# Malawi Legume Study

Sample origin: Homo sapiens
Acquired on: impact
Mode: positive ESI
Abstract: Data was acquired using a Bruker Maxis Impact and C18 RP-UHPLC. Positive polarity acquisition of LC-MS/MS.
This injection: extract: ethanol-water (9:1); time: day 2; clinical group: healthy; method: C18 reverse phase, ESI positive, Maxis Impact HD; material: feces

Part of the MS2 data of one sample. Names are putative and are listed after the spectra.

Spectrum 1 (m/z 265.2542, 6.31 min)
vs (above 50% of base peak) | 265.2536 [C18H33O+ (precursor)]
s (20-50%) | 247.2432 [C18H31+ loss of H2O]
m (5-20%) | 121.1013 [C9H13+], 149.1329 [C11H17+], 97.1010 [C7H13+], 95.0858 [C7H11+], 109.1011 [C8H13+], 135.1170 [C10H15+], 83.0850 [C6H11+], 81.0688 [C6H9+], 107.0844 [C8H11+], 111.1157 [C8H15+], 248.2465
w (below 5%) | 177.1641 [C13H21+ loss of C5H12O], 150.1376, 163.1473 [C12H19+], 137.1311 [C10H17+], 151.1480 [C11H19+], 125.1320 [C9H17+], 93.0686 [C7H9+], 123.1177 [C9H15+], 111.0807 [C7H11O+]
Spectrum 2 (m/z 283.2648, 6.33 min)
vs (above 50% of base peak) | 265.2542 [C18H33O+ loss of H2O], 247.2434 [C18H31+ loss of 2 H2O]
s (20-50%) | 135.1171 [C10H15+], 153.1279 [C10H17O+], 149.1329 [C11H17+], 85.1005 [C6H13+], 139.1122 [C9H15O+], 97.1008 [C7H13+], 83.0850 [C6H11+], 163.1489, 121.1012 [C9H13+], 167.1436 [C11H19O+], 125.0961 [C8H13O+], 283.2648 [C18H35O2+ (precursor)], 181.1597 [C12H21O+], 266.2579, 95.0851 [C7H11+]
m (5-20%) | 177.1646, 81.0692 [C6H9+], 97.0645 [C6H9O+], 248.2469, 195.1755 [C13H23O+ loss of C5H12O]
Spectrum 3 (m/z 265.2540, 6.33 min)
vs (above 50% of base peak) | 265.2542 [C18H33O+ (precursor)]
s (20-50%) | 247.2437 [C18H31+ loss of H2O]
m (5-20%) | 95.0851 [C7H11+], 97.1009 [C7H13+], 121.1007 [C9H13+], 109.1012 [C8H13+], 81.0694 [C6H9+], 83.0856 [C6H11+], 135.1169 [C10H15+], 248.2473, 149.1332 [C11H17+], 163.1492 [C12H19+], 111.1169 [C8H15+], 123.1172 [C9H15+]
w (below 5%) | 107.0850 [C8H11+], 177.1636 [C13H21+ loss of C5H12O], 151.1479 [C11H19+], 191.1816, 93.0696 [C7H9+], 97.0641 [C6H9O+], 165.1639 [C12H21+], 111.0799 [C7H11O+]
Spectrum 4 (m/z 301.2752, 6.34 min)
vs (above 50% of base peak) | 265.2544 [C18H33O+ loss of 2 H2O], 247.2449
s (20-50%) | 284.2711, 95.0845 [C7H11+], 153.1300
m (5-20%) | 135.1160 [C10H15+], 85.0998 [C6H13+], 209.1842, 83.0846 [C6H11+], 149.1317 [C11H17+], 143.1050 [C8H15O2+], 282.2733, 97.1037, 283.2628 [C18H35O2+ loss of H2O], 140.1339, 125.0979, 163.1489 [C12H19+], 84.0887, 121.1017 [C9H13+], 115.0760 [C6H11O2+], 113.1314 [C8H17+], 167.1390
Spectrum 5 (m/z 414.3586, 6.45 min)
vs (above 50% of base peak) | 396.3479 [C24H46NO3+ loss of H2O], 132.1025 [C6H14NO2+]
s (20-50%) | 86.0941, 357.2375, 414.3612 [C24H48NO4+ (precursor)]
m (5-20%) | 339.2258, 397.3534, 312.1886, 133.1091, 85.0298 [C4H5O2+], 311.1891, 347.1334, 412.3696, 151.0711, 233.0798, 215.1963, 350.3424 [C23H44NO+ loss of CH2O2 + H2O], 404.2312, 87.0973, 111.0421, 129.0991, 277.0810
Spectrum 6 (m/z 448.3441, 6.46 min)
vs (above 50% of base peak) | 166.0863 [C9H12NO2+], 430.3345 [C27H44NO3+ loss of H2O]
s (20-50%) | 120.0815 [C8H10N+], 431.3406
m (5-20%) | 167.0891, 121.0854, 432.3432, 405.0122, 412.3098
w (below 5%) | 107.0501 [C7H7O+], 165.1587, 387.0577, 446.2613, 91.0564, 293.1784, 323.2252, 262.8925, 284.8316, 326.2672, 385.3334, 415.0536, 86.9894
Spectrum 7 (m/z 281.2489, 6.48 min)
vs (above 50% of base peak) | 141.1275 [C9H17O+], 265.2518, 97.1000 [C7H13+], 81.0691 [C6H9+], 83.0840 [C6H11+]
s (20-50%) | 263.2352 [C18H31O+ loss of H2O], 123.1162 [C9H15+], 85.0993, 245.2320, 95.0879, 111.1157 [C8H15+], 253.2495, 195.1720, 135.1175 [C10H15+], 149.1327 [C11H17+], 139.1084, 247.2439, 175.1492
m (5-20%) | 165.1255, 107.0804, 165.1647 [C12H21+], 137.1323 [C10H17+]
Spectrum 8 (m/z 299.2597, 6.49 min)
vs (above 50% of base peak) | 299.2596 [C18H35O3+ (precursor)]
s (20-50%) | 141.1281 [C9H17O+], 253.2540 [C17H33O+ loss of CH2O2], 263.2386 [C18H31O+ loss of 2 H2O]
m (5-20%) | 281.2481 [C18H33O2+ loss of H2O], 245.2272 [C18H29+ loss of 3 H2O], 97.1006 [C7H13+], 83.0848 [C6H11+], 123.1171 [C9H15+], 111.1164 [C8H15+], 95.0856 [C7H11+], 81.0686 [C6H9+], 109.1008 [C8H13+], 254.2585
w (below 5%) | 165.1276, 179.1439, 107.0861 [C8H11+], 151.1122 [C10H15O+], 125.1324 [C9H17+], 235.2434 [C17H31+ loss of CH2O2 + H2O], 181.1587 [C12H21O+], 142.1319
Spectrum 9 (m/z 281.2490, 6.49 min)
vs (above 50% of base peak) | 141.1278 [C9H17O+]
s (20-50%) | 81.0689 [C6H9+], 123.1167 [C9H15+], 83.0850 [C6H11+], 95.0855 [C7H11+], 253.2543 [C17H33O+ loss of CO], 111.1182, 97.1010 [C7H13+], 109.1001 [C8H13+], 281.2462 [C18H33O2+ (precursor)], 263.2418
m (5-20%) | 121.1020 [C9H13+], 245.2319, 147.1184, 149.1367, 125.0960 [C8H13O+], 137.1356, 135.1166 [C10H15+], 79.0521, 142.1338, 107.0870, 175.1499
Spectrum 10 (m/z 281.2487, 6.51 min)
vs (above 50% of base peak) | 141.1275 [C9H17O+]
s (20-50%) | 253.2536 [C17H33O+ loss of CO], 281.2504 [C18H33O2+ (precursor)], 83.0847 [C6H11+], 245.2265 [C18H29+ loss of 2 H2O], 109.1006 [C8H13+], 95.0845 [C7H11+], 97.1004 [C7H13+], 123.1178 [C9H15+]
m (5-20%) | 263.2389 [C18H31O+ loss of H2O], 81.0689 [C6H9+], 107.0855 [C8H11+], 147.1173 [C11H15+], 179.1776 [C13H23+], 265.2551, 111.1182 [C8H15+], 133.1002 [C10H13+], 193.1603 [C13H21O+ loss of C5H12O], 254.2538, 137.1322 [C10H17+], 135.1167 [C10H15+], 119.0868 [C9H11+]
Spectrum 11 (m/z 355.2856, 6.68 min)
vs (above 50% of base peak) | 263.2386 [C18H31O+ loss of C3H8O3], 355.2822 [C21H39O4+ (precursor)], 245.2283 [C18H29+], 337.2717 [C21H37O3+ loss of H2O]
s (20-50%) | 338.2758, 264.2420
m (5-20%) | 123.1151 [C9H15+], 83.0846 [C6H11+], 117.0731, 81.0681, 165.1623 [C12H21+], 135.1161 [C10H15+], 161.1327 [C12H17+], 181.1602, 163.1498, 331.3037, 121.1025 [C9H13+], 203.1790, 164.1510, 91.0576, 95.0141, 137.1426
Spectrum 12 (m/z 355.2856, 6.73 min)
vs (above 50% of base peak) | 263.2384 [C18H31O+ loss of C3H8O3], 245.2285
s (20-50%) | 95.0845 [C7H11+], 337.2744 [C21H37O3+ loss of H2O], 355.2821 [C21H39O4+ (precursor)], 161.1333 [C12H17+], 81.0688 [C6H9+]
m (5-20%) | 149.1322 [C11H17+], 264.2405, 338.2770, 121.1012 [C9H13+], 163.1494 [C12H19+], 109.1007 [C8H13+], 123.1165 [C9H15+], 107.0846 [C8H11+], 246.2297, 135.1176 [C10H15+], 151.1501, 175.1512, 137.1323 [C10H17+], 133.1010 [C10H13+], 93.0690 [C7H9+]

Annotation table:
1 (265.2542): Composition C18H33O+; not identified further. Likely class: Fatty Acyls.
2 (283.2648): Composition C18H35O2+; not identified further.
3 (265.2540): Composition C18H33O+; not identified further.
4 (301.2752): Composition C18H37O3+; not identified further. Likely class: Fatty Acyls.
5 (414.3586): Composition C24H48NO4+; not identified further. Likely class: Carboxylic acids and derivatives.
6 (448.3441): Composition C27H46NO4+; not identified further. Likely class: Carboxylic acids and derivatives.
7 (281.2489): Composition C18H33O2+; not identified further.
8 (299.2597): Composition C18H35O3+; not identified further. Likely class: Fatty Acyls.
9 (281.2490): Composition C18H33O2+; not identified further.
10 (281.2487): Composition C18H33O2+; not identified further.
11 (355.2856): C21H38O4, [M+H]+: MG 18:2 or an isomer (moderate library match). Class: monoacylglycerol.
12 (355.2856): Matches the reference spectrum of MG 18:2: C21H38O4, ion [M+H]+. (monoacylglycerol)
